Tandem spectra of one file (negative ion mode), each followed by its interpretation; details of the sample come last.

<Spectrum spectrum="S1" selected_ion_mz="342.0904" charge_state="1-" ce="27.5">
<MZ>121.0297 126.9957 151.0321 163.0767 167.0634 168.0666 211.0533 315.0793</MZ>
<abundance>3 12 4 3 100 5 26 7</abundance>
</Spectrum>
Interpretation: Ion C19H17ClNO3-, likely [M-H]- of C19H18ClNO3; structure open. Estimated probability 0.99.
Possible structures for C19H18ClNO3 [M-H]- (probability): 0.47 CC(C)C(C(=O)OC(C#N)c1cccc(O)c1)c1ccc(Cl)cc1; 0.53 none of these
Peak formulas, by exact mass: 126.9957 = C6H4ClO-; 167.0634 = C10H12Cl- loss of C9H5NO3; 211.0533 = C11H12ClO2- loss of C8H5NO; 315.0793 = C18H16ClO3- loss of HCN

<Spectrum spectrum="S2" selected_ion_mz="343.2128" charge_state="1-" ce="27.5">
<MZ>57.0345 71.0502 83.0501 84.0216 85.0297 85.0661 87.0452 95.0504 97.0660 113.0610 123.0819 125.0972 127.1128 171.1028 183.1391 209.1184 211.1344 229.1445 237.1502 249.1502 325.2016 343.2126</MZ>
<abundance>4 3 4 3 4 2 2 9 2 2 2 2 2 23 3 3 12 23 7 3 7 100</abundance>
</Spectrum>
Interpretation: The ion is C18H31O6-. Estimated probability 1.00.
Peak formulas, by exact mass: 57.0345 = C3H5O-; 71.0502 = C4H7O-; 83.0501 = C5H7O-; 85.0297 = C4H5O2-; 85.0661 = C5H9O-; 87.0452 = C4H7O2-; 95.0504 = C6H7O-; 97.0660 = C6H9O-; 113.0610 = C6H9O2-; 123.0819 = C8H11O-; 125.0972 = C8H13O-; 127.1128 = C8H15O-; 171.1028 = C9H15O3- loss of C9H16O3; 183.1391 = C11H19O2- loss of C7H12O4; 209.1184 = C12H17O3- loss of C6H14O3; 211.1344 = C12H19O3- loss of C6H12O3; 229.1445 = C12H21O4- loss of C6H10O2; 237.1502 = C14H21O3- loss of C4H10O3; 249.1502 = C15H21O3- loss of C3H10O3; 325.2016 = C18H29O5- loss of H2O; 343.2126 = precursor

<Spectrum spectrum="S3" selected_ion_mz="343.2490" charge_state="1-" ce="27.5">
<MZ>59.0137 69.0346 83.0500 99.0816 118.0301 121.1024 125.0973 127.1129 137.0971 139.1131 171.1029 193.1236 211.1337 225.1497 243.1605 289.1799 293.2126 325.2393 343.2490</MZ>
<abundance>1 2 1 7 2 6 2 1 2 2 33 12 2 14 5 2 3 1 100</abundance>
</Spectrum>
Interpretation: Ion C19H35O5-, likely [M-H]- of C19H36O5; structure open. Class: Fatty Acyls. Estimated probability 0.99.
Possible structures for C19H36O5 [M-H]- (probability): 0.30 9,13-dihydroxy-12-methoxyoctadec-10-enoic acid, CCCCCC(O)C(C=CC(O)CCCCCCCC(=O)O)OC; 0.05 9,13-dihydroxy-10-methoxyoctadec-11-enoic acid, CCCCCC(O)C=CC(OC)C(O)CCCCCCCC(=O)O; 0.04 12,13-dihydroxy-11-methoxy-9-octadecenoic acid, CCCCCC(O)C(O)C(C=CCCCCCCCC(=O)O)OC; 0.61 none of these
Peak formulas, by exact mass: 69.0346 = C4H5O-; 99.0816 = C6H11O-; 121.1024 = C9H13-; 125.0973 = C8H13O-; 137.0971 = C9H13O-; 139.1131 = C9H15O-; 171.1029 = C9H15O3- loss of C10H20O2; 211.1337 = C12H19O3- loss of C7H16O2; 225.1497 = C13H21O3- loss of C6H14O2; 243.1605 = C13H23O4- loss of C6H12O; 293.2126 = C18H29O3- loss of CH6O2; 343.2490 = precursor

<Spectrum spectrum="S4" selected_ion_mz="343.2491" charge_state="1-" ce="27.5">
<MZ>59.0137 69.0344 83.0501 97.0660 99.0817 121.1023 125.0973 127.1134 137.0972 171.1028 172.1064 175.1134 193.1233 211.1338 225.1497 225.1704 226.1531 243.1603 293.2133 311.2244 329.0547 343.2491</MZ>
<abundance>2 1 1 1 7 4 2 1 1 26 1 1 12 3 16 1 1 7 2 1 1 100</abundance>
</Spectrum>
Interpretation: Ion C19H35O5-, likely [M-H]- of C19H36O5; structure open. Estimated probability 1.00.
Possible structures for C19H36O5 [M-H]- (probability): 0.30 9,13-dihydroxy-12-methoxyoctadec-10-enoic acid, CCCCCC(O)C(C=CC(O)CCCCCCCC(=O)O)OC; 0.05 9,13-dihydroxy-10-methoxyoctadec-11-enoic acid, CCCCCC(O)C=CC(OC)C(O)CCCCCCCC(=O)O; 0.04 12,13-dihydroxy-11-methoxy-9-octadecenoic acid, CCCCCC(O)C(O)C(C=CCCCCCCCC(=O)O)OC; 0.61 none of these
Peak formulas, by exact mass: 59.0137 = C2H3O2-; 69.0344 = C4H5O-; 83.0501 = C5H7O-; 99.0817 = C6H11O-; 121.1023 = C9H13-; 125.0973 = C8H13O-; 127.1134 = C8H15O-; 137.0972 = C9H13O-; 171.1028 = C9H15O3- loss of C10H20O2; 175.1134 = C12H15O- loss of C7H20O4; 211.1338 = C12H19O3- loss of C7H16O2; 225.1497 = C13H21O3- loss of C6H14O2; 243.1603 = C13H23O4- loss of C6H12O; 293.2133 = C18H29O3- loss of CH6O2; 343.2491 = precursor

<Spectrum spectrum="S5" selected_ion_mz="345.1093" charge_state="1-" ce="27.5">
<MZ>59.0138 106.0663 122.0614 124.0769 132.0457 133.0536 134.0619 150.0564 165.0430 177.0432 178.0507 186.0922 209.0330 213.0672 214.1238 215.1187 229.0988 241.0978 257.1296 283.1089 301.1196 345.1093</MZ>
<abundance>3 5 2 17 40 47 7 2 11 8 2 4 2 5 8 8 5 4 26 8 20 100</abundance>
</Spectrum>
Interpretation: Ion C17H17N2O6-, likely [M-H]- of C17H18N2O6; structure open. Estimated probability 0.98.
Peak formulas, by exact mass: 59.0138 = C2H3O2-; 106.0663 = C7H8N-; 122.0614 = C7H8NO-; 124.0769 = C7H10NO-; 132.0457 = C8H6NO-; 133.0536 = C8H7NO-•; 134.0619 = C8H8NO-; 150.0564 = C8H8NO2- loss of C9H9NO4; 165.0430 = C8H7NO3-•; 177.0432 = C9H7NO3-•; 178.0507 = C9H8NO3- loss of C8H9NO3; 186.0922 = C12H12NO- loss of C5H5NO5; 213.0672 = C12H9N2O2- loss of C5H8O4; 214.1238 = C14H16NO- loss of C3HNO5; 215.1187 = C13H15N2O- loss of C4H2O5; 229.0988 = C13H13N2O2- loss of C4H4O4; 241.0978 = C14H13N2O2- loss of C3H4O4; 257.1296 = C15H17N2O2- loss of C2O4; 283.1089 = C16H15N2O3- loss of CH2O3; 301.1196 = C16H17N2O4- loss of CO2; 345.1093 = precursor

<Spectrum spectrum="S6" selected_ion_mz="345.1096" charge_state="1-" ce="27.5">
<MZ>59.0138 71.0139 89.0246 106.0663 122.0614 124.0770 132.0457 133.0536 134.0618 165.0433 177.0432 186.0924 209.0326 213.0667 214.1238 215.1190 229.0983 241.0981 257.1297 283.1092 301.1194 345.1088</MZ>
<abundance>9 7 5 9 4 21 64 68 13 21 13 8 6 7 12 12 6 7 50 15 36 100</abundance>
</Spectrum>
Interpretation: Ion C17H17N2O6-, likely [M-H]- of C17H18N2O6; structure open. Estimated probability 0.98.
Peak formulas, by exact mass: 59.0138 = C2H3O2-; 71.0139 = C3H3O2-; 89.0246 = C3H5O3-; 106.0663 = C7H8N-; 122.0614 = C7H8NO-; 124.0770 = C7H10NO-; 132.0457 = C8H6NO-; 133.0536 = C8H7NO-•; 134.0618 = C8H8NO-; 165.0433 = C8H7NO3-•; 177.0432 = C9H7NO3-•; 186.0924 = C12H12NO- loss of C5H5NO5; 213.0667 = C12H9N2O2- loss of C5H8O4; 214.1238 = C14H16NO- loss of C3HNO5; 215.1190 = C13H15N2O- loss of C4H2O5; 229.0983 = C13H13N2O2- loss of C4H4O4; 241.0981 = C14H13N2O2- loss of C3H4O4; 257.1297 = C15H17N2O2- loss of C2O4; 283.1092 = C16H15N2O3- loss of CH2O3; 301.1194 = C16H17N2O4- loss of CO2; 345.1088 = precursor

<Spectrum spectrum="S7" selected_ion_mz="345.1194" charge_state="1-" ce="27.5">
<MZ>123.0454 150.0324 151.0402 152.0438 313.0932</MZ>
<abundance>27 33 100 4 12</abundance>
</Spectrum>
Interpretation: Ion C15H21O9-; neutral C15H22O9, RDBE 5; structure open.
Peak formulas, by exact mass: 123.0454 = C7H7O2-; 150.0324 = C8H6O3-•; 151.0402 = C8H7O3- loss of C7H14O6; 313.0932 = C14H17O8- loss of CH4O

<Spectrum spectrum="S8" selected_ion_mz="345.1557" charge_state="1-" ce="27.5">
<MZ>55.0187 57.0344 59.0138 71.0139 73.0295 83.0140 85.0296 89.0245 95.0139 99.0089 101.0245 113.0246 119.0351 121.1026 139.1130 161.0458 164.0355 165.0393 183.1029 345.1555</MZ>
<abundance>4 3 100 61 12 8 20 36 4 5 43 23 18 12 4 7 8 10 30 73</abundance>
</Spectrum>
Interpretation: Ion C16H25O8-, likely [M-H]- of C16H26O8; structure open. Estimated probability 0.99.
Peak formulas, by exact mass: 59.0138 = C2H3O2-; 71.0139 = C3H3O2-; 73.0295 = C3H5O2-; 83.0140 = C4H3O2-; 85.0296 = C4H5O2-; 89.0245 = C3H5O3-; 95.0139 = C5H3O2-; 99.0089 = C4H3O3-; 101.0245 = C4H5O3-; 113.0246 = C5H5O3-; 119.0351 = C4H7O4-; 121.1026 = C9H13-; 161.0458 = C6H9O5- loss of C10H16O3; 183.1029 = C10H15O3- loss of C6H10O5; 345.1555 = precursor

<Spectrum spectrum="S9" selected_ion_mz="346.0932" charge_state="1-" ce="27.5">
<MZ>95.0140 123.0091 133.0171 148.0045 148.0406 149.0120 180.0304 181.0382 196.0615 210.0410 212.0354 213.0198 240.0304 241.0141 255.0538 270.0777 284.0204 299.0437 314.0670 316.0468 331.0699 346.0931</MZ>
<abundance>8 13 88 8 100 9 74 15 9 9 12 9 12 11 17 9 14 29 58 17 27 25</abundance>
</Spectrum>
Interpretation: Ion C17H16NO7-, likely [M-H]- of C17H17NO7; structure open. Estimated probability 0.97.
Peak formulas, by exact mass: 95.0140 = C5H3O2-; 148.0406 = C8H6NO2- loss of C9H10O5; 180.0304 = C8H6NO4- loss of C9H10O3; 181.0382 = C8H7NO4-•; 196.0615 = C9H10NO4- loss of C8H6O3; 210.0410 = C9H8NO5- loss of C8H8O2; 255.0538 = C14H9NO4-•; 270.0777 = C15H12NO4- loss of C2H4O3; 299.0437 = C15H9NO6-•; 314.0670 = C16H12NO6- loss of CH4O; 316.0468 = C15H10NO7- loss of C2H6; 331.0699 = C16H13NO7-•; 346.0931 = precursor

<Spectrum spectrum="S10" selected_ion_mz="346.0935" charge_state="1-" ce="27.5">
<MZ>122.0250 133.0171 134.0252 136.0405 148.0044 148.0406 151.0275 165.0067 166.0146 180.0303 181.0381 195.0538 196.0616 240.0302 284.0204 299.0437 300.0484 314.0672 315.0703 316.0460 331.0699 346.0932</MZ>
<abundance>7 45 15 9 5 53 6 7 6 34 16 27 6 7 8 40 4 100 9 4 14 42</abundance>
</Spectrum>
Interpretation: Ion C17H16NO7-, likely [M-H]- of C17H17NO7; structure open. Class: Benzene and substituted derivatives. Estimated probability 0.99.
Peak formulas, by exact mass: 122.0250 = C6H4NO2-; 134.0252 = C7H4NO2-; 136.0405 = C7H6NO2-; 148.0406 = C8H6NO2- loss of C9H10O5; 166.0146 = C7H4NO4- loss of C10H12O3; 180.0303 = C8H6NO4- loss of C9H10O3; 181.0381 = C8H7NO4-•; 195.0538 = C9H9NO4-•; 196.0616 = C9H10NO4- loss of C8H6O3; 299.0437 = C15H9NO6-•; 314.0672 = C16H12NO6- loss of CH4O; 316.0460 = C15H10NO7- loss of C2H6; 331.0699 = C16H13NO7-•; 346.0932 = precursor

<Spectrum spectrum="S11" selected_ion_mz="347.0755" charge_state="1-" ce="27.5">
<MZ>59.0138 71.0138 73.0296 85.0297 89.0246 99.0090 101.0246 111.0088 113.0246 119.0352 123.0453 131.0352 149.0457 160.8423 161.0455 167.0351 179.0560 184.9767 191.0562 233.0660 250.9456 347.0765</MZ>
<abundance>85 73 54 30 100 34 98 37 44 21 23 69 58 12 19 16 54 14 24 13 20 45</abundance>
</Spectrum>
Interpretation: Ion C11H20ClO10-, likely [M+Cl]- of C11H20O10; structure open. Estimated probability 0.93.
Possible structures for C11H20O10 [M+Cl]- (probability): 0.30 Vicianose, OC1COC(OCC2OC(O)C(O)C(O)C2O)C(O)C1O; 0.06 sambubiose, OCC1OC(O)C(OC2OCC(O)C(O)C2O)C(O)C1O; 0.05 beta-Xylf-(1->6)-Glcp, OCC1OC(OCC2OC(O)C(O)C(O)C2O)C(O)C1O; 0.04 OCC1OC(OC2OCC(O)(CO)C2O)C(O)C(O)C1O; 0.04 OCC1(O)COC(OCC2OC(O)C(O)C(O)C2O)C1O; 0.51 none of these
Peak formulas, by exact mass: 59.0138 = C2H3O2-; 71.0138 = C3H3O2-; 73.0296 = C3H5O2-; 85.0297 = C4H5O2-; 89.0246 = C3H5O3-; 99.0090 = C4H3O3-; 101.0246 = C4H5O3-; 111.0088 = C5H3O3-; 113.0246 = C5H5O3-; 119.0352 = C4H7O4-; 123.0453 = C7H7O2-; 131.0352 = C5H7O4-; 149.0457 = C5H9O5- loss of C6H11ClO5; 161.0455 = C6H9O5- loss of C5H11ClO5; 167.0351 = C8H7O4- loss of C3H13ClO6; 179.0560 = C6H11O6- loss of C5H9ClO4; 191.0562 = C7H11O6- loss of C4H9ClO4; 233.0660 = C9H13O7- loss of C2H7ClO3; 347.0765 = precursor

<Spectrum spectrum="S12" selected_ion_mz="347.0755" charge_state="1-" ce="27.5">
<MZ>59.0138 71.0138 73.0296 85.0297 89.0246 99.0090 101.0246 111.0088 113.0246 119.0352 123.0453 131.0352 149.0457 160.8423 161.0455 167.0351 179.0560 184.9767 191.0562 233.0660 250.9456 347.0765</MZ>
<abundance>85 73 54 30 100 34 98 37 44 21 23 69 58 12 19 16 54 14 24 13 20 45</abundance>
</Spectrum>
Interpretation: Ion C11H20ClO10-, likely [M+Cl]- of C11H20O10; structure open. Estimated probability 0.93.
Possible structures for C11H20O10 [M+Cl]- (probability): 0.30 Vicianose, OC1COC(OCC2OC(O)C(O)C(O)C2O)C(O)C1O; 0.06 sambubiose, OCC1OC(O)C(OC2OCC(O)C(O)C2O)C(O)C1O; 0.05 beta-Xylf-(1->6)-Glcp, OCC1OC(OCC2OC(O)C(O)C(O)C2O)C(O)C1O; 0.04 OCC1OC(OC2OCC(O)(CO)C2O)C(O)C(O)C1O; 0.04 OCC1(O)COC(OCC2OC(O)C(O)C(O)C2O)C1O; 0.51 none of these
Peak formulas, by exact mass: 59.0138 = C2H3O2-; 71.0138 = C3H3O2-; 73.0296 = C3H5O2-; 85.0297 = C4H5O2-; 89.0246 = C3H5O3-; 99.0090 = C4H3O3-; 101.0246 = C4H5O3-; 111.0088 = C5H3O3-; 113.0246 = C5H5O3-; 119.0352 = C4H7O4-; 123.0453 = C7H7O2-; 131.0352 = C5H7O4-; 149.0457 = C5H9O5- loss of C6H11ClO5; 161.0455 = C6H9O5- loss of C5H11ClO5; 167.0351 = C8H7O4- loss of C3H13ClO6; 179.0560 = C6H11O6- loss of C5H9ClO4; 191.0562 = C7H11O6- loss of C4H9ClO4; 233.0660 = C9H13O7- loss of C2H7ClO3; 347.0765 = precursor

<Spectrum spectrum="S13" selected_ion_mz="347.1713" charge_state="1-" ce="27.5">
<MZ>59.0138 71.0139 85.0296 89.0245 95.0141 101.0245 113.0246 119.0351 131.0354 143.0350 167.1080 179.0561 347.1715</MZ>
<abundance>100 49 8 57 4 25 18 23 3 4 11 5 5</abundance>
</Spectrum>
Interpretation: Ion C16H27O8-, likely [M-H]- of C16H28O8; structure open. Estimated probability 0.96.
Peak formulas, by exact mass: 59.0138 = C2H3O2-; 71.0139 = C3H3O2-; 85.0296 = C4H5O2-; 89.0245 = C3H5O3-; 101.0245 = C4H5O3-; 113.0246 = C5H5O3-; 119.0351 = C4H7O4-; 167.1080 = C10H15O2- loss of C6H12O6; 179.0561 = C6H11O6- loss of C10H16O2; 347.1715 = precursor

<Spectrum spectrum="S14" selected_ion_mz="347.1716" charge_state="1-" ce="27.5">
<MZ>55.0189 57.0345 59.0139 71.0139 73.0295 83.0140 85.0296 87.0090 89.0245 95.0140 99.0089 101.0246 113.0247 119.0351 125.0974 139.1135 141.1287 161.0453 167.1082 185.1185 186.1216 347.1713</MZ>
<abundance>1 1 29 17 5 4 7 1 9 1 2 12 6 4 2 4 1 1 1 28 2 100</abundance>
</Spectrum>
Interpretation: Ion C16H27O8-, likely [M-H]- of C16H28O8; structure open. Estimated probability 0.92.
Peak formulas, by exact mass: 55.0189 = C3H3O-; 59.0139 = C2H3O2-; 71.0139 = C3H3O2-; 73.0295 = C3H5O2-; 83.0140 = C4H3O2-; 85.0296 = C4H5O2-; 87.0090 = C3H3O3-; 89.0245 = C3H5O3-; 95.0140 = C5H3O2-; 99.0089 = C4H3O3-; 101.0246 = C4H5O3-; 113.0247 = C5H5O3-; 119.0351 = C4H7O4-; 125.0974 = C8H13O-; 139.1135 = C9H15O-; 141.1287 = C9H17O-; 167.1082 = C10H15O2- loss of C6H12O6; 185.1185 = C10H17O3- loss of C6H10O5; 347.1713 = precursor

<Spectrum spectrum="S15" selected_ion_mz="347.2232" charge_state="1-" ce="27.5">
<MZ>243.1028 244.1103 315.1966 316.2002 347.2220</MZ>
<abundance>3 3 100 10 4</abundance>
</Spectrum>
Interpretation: Ion C21H31O4-, likely [M-H]- of C21H32O4; structure open. Class: Prenol lipids. Estimated probability 0.99.
Possible structures for C21H32O4 [M-H]- (probability): 0.19 Taxodistine a, COC1c2cc(C(C)C)c(O)c(O)c2C2(C)CCCC(C)(C)C2C1O; 0.81 none of these
Peak formulas, by exact mass: 315.1966 = C20H27O3- loss of CH4O; 347.2220 = precursor

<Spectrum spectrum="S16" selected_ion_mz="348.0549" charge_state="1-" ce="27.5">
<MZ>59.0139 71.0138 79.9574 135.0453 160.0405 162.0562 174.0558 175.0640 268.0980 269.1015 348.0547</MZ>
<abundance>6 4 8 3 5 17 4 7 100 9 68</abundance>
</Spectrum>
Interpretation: Best formula C16H15NO6S as [M-H]-; not identified further.
Peak formulas, by exact mass: 59.0139 = C2H3O2-; 160.0405 = C9H6NO2- loss of C7H8O4S; 162.0562 = C9H8NO2- loss of C7H6O4S; 174.0558 = C10H8NO2- loss of C6H6O4S; 268.0980 = C16H14NO3- loss of SO3; 348.0547 = precursor

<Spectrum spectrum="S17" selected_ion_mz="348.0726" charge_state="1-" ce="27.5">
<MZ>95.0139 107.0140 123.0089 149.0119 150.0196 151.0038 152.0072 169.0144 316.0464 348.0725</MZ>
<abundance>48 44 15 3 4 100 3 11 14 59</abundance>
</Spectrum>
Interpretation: Ion formula probably C16H14NO8-. Estimated probability 0.58.
Peak formulas, by exact mass: 95.0139 = C5H3O2-; 169.0144 = C7H5O5- loss of C9H9NO3; 316.0464 = C15H10NO7- loss of CH4O; 348.0725 = precursor

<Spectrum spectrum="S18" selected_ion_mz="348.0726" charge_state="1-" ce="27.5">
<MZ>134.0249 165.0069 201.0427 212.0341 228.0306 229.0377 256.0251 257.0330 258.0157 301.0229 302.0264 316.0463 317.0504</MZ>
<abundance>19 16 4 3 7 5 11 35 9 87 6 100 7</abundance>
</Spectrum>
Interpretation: Ion formula probably C16H14NO8-. Estimated probability 0.58.
Peak formulas, by exact mass: 134.0249 = C7H4NO2-; 257.0330 = C13H7NO5-•; 316.0463 = C15H10NO7- loss of CH4O

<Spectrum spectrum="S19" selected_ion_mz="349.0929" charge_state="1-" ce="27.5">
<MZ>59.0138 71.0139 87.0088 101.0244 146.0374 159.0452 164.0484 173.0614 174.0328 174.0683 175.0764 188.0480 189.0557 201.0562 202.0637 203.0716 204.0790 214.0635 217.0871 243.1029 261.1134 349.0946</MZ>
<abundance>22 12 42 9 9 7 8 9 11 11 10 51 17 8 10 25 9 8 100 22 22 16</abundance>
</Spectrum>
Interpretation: Ion C17H17O8-, likely [M-H]- of C17H18O8; structure open. Estimated probability 0.99.
Peak formulas, by exact mass: 59.0138 = C2H3O2-; 71.0139 = C3H3O2-; 87.0088 = C3H3O3-; 101.0244 = C4H5O3-; 159.0452 = C10H7O2- loss of C7H10O6; 173.0614 = C11H9O2- loss of C6H8O6; 174.0328 = C10H6O3-•; 174.0683 = C11H10O2-•; 175.0764 = C11H11O2- loss of C6H6O6; 188.0480 = C11H8O3-•; 189.0557 = C11H9O3- loss of C6H8O5; 201.0562 = C12H9O3- loss of C5H8O5; 202.0637 = C12H10O3-•; 203.0716 = C12H11O3- loss of C5H6O5; 217.0871 = C13H13O3- loss of C4H4O5; 243.1029 = C15H15O3- loss of C2H2O5; 261.1134 = C15H17O4- loss of C2O4; 349.0946 = precursor

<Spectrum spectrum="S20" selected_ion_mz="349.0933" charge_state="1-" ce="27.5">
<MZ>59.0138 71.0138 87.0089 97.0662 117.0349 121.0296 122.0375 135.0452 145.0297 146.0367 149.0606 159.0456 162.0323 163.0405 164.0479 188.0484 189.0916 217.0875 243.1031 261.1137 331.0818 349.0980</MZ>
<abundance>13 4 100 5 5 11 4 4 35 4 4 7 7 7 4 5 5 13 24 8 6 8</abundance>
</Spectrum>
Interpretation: Ion C17H17O8-, likely [M-H]- of C17H18O8; structure open. Estimated probability 0.99.
Peak formulas, by exact mass: 59.0138 = C2H3O2-; 87.0089 = C3H3O3-; 97.0662 = C6H9O-; 117.0349 = C8H5O-; 121.0296 = C7H5O2-; 135.0452 = C8H7O2-; 145.0297 = C9H5O2-; 149.0606 = C9H9O2-; 159.0456 = C10H7O2- loss of C7H10O6; 163.0405 = C9H7O3- loss of C8H10O5; 189.0916 = C12H13O2- loss of C5H4O6; 217.0875 = C13H13O3- loss of C4H4O5; 243.1031 = C15H15O3- loss of C2H2O5; 261.1137 = C15H17O4- loss of C2O4; 331.0818 = C17H15O7- loss of H2O

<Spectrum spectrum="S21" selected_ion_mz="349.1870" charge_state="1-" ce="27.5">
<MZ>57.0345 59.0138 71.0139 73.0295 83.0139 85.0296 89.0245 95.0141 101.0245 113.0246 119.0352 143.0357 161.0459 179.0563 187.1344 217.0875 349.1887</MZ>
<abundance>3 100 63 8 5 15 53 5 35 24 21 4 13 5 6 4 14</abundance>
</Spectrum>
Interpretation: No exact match. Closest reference: 2-(6-hydroxy-2,6-dimethylocta-2,7-dienoxy)-6-(hydroxymethyl)oxane-3,4,5-triol, C=CC(C)(O)CCC=C(C)COC1OC(CO)C(O)C(O)C1O ([M-H]- 331.1762), shifted by +18.0106 (+H2O). (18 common, 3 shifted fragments) That gives C16H29O8-. Suggests water added: a hydrated form, or a less dehydrated ion of the same compound.
Peak formulas, by exact mass: 57.0345 = C3H5O-; 59.0138 = C2H3O2-; 71.0139 = C3H3O2-; 73.0295 = C3H5O2-; 83.0139 = C4H3O2-; 85.0296 = C4H5O2-; 89.0245 = C3H5O3-; 95.0141 = C5H3O2-; 101.0245 = C4H5O3-; 113.0246 = C5H5O3-; 119.0352 = C4H7O4-; 143.0357 = C6H7O4-; 161.0459 = C6H9O5- loss of C10H20O3; 179.0563 = C6H11O6- loss of C10H18O2; 187.1344 = C10H19O3- loss of C6H10O5; 349.1887 = precursor

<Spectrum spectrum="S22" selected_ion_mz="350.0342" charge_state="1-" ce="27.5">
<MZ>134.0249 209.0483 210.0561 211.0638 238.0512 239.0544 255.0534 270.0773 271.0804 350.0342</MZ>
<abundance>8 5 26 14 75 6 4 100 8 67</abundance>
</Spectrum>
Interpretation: Ion C15H12NO7S-, likely [M-H]- of C15H13NO7S; structure open. Estimated probability 0.87.
Peak formulas, by exact mass: 134.0249 = C7H4NO2-; 210.0561 = C13H8NO2- loss of C2H4O5S; 211.0638 = C13H9NO2-•; 238.0512 = C14H8NO3- loss of CH4O4S; 270.0773 = C15H12NO4- loss of SO3; 350.0342 = precursor

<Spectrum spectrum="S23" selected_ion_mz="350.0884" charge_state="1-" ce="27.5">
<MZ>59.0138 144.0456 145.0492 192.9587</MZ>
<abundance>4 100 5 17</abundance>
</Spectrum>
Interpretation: Ion C16H16NO8-, likely [M-H]- of C16H17NO8; structure open. Estimated probability 0.93.
Possible structures for C16H17NO8 [M-H]- (probability): 0.07 O=C(O)c1cc(OC2OC(CO)C(O)C(O)C2O)nc2ccccc12 (in silico); 0.06 O=C(O)c1nc2ccccc2cc1OC1OC(CO)C(O)C(O)C1O (in silico); 0.87 none of these
Peak formulas, by exact mass: 144.0456 = C9H6NO-

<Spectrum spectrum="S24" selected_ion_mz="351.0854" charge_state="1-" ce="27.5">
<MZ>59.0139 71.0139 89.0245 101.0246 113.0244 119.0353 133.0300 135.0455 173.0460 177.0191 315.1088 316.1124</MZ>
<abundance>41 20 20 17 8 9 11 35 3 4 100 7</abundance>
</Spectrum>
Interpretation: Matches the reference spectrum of Hydroxytyrosol 1-O-glucoside. Formula C14H20O8, ion [M+Cl]-, structure c1(O)ccc(CCOC2OC(CO)C(O)C(O)C2O)cc1O. No standard was run, so an isomer is possible.
Peak formulas, by exact mass: 59.0139 = C2H3O2-; 71.0139 = C3H3O2-; 89.0245 = C3H5O3-; 101.0246 = C4H5O3-; 113.0244 = C5H5O3-; 119.0353 = C4H7O4-; 135.0455 = C8H7O2-; 315.1088 = C14H19O8- loss of HCl

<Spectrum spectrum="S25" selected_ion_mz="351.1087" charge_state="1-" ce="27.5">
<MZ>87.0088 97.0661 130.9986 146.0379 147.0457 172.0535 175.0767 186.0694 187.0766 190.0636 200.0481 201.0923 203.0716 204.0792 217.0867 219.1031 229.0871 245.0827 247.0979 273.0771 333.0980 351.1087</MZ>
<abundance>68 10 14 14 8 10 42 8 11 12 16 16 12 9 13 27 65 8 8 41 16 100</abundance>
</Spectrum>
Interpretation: Ion C17H19O8-, likely [M-H]- of C17H20O8; structure open. Estimated probability 0.99.
Peak formulas, by exact mass: 87.0088 = C3H3O3-; 97.0661 = C6H9O-; 130.9986 = C4H3O5-; 146.0379 = C9H6O2-•; 147.0457 = C9H7O2-; 172.0535 = C11H8O2-•; 175.0767 = C11H11O2- loss of C6H8O6; 186.0694 = C12H10O2-•; 187.0766 = C12H11O2- loss of C5H8O6; 190.0636 = C11H10O3-•; 200.0481 = C12H8O3-•; 201.0923 = C13H13O2- loss of C4H6O6; 203.0716 = C12H11O3- loss of C5H8O5; 204.0792 = C12H12O3-•; 217.0867 = C13H13O3- loss of C4H6O5; 219.1031 = C13H15O3- loss of C4H4O5; 229.0871 = C14H13O3- loss of C3H6O5; 245.0827 = C14H13O4- loss of C3H6O4; 247.0979 = C14H15O4- loss of C3H4O4; 273.0771 = C15H13O5- loss of C2H6O3; 333.0980 = C17H17O7- loss of H2O; 351.1087 = precursor

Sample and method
Source given for the study: Aconitum carmichaelii
Instrument: Q Exactive
Data set: Reference metabolome of Aconitum carmichaelii, several tissues, redundant spectra removed
